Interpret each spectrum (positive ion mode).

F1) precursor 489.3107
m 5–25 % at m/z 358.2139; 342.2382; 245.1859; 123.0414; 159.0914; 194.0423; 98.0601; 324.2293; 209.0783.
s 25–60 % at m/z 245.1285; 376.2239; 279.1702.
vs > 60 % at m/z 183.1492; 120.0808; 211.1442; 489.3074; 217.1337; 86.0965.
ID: C26H41N4O5+; most likely C26H40N4O5 as [M+H]+. No structure assigned. Likely class: Polypeptides. Estimated probability 0.99. tR 319 s.

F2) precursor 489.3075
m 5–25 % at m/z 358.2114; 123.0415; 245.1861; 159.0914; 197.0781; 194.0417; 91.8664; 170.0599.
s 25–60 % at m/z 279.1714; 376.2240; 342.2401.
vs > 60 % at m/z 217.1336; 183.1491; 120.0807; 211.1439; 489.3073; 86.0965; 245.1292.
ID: Main product ions: 217.1336 C13H17N2O+, 183.1491 C10H19N2O+, 120.0807 C8H10N+. C26H41N4O5+; most likely C26H40N4O5 as [M+H]+. No structure assigned. Estimated probability 0.99. tR 319 s.

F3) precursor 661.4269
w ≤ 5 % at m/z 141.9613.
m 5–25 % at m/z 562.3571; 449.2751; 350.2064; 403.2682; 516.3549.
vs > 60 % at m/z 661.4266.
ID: C32H58N6NaO7+; most likely C32H58N6O7 as [M+Na]+. No structure assigned. Likely class: Polypeptides. This ion alone may not settle the call. Estimated probability 0.92. tR 320 s.

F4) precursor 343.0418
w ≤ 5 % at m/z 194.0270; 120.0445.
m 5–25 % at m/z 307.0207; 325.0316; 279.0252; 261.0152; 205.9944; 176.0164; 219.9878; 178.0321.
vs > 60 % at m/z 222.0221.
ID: C13H15N2O5S2+; most likely C13H14N2O5S2 as [M+H]+. No structure assigned. Likely class: Carboxylic acids and derivatives. Estimated probability 0.99. tR 326 s.

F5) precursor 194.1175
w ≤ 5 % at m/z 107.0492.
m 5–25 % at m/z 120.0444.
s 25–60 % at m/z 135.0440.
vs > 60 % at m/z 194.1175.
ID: Ion formula C11H16NO2+; adduct and structure open. Estimated probability 0.99. tR 326 s.
Ranked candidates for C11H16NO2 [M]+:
- (4-carboxyphenyl)methyl-trimethylazanium, C[N+](C)(C)Cc1ccc(C(=O)O)cc1: 0.15
- C[N+](C)(C)CC(=O)c1ccc(O)cc1 (in silico): 0.07
- something else: 0.78

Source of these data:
Source: Escherichia coli
Instrument: Q Exactive
Preparation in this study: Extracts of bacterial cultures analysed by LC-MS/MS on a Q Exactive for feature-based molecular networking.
Run details: strain: Nissle
Dataset: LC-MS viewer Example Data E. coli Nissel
Keywords: LC-MS viewer, Feature-based Molecular Networking, Metabolomics, Test Data, KO Mutant, E. coli Nissel
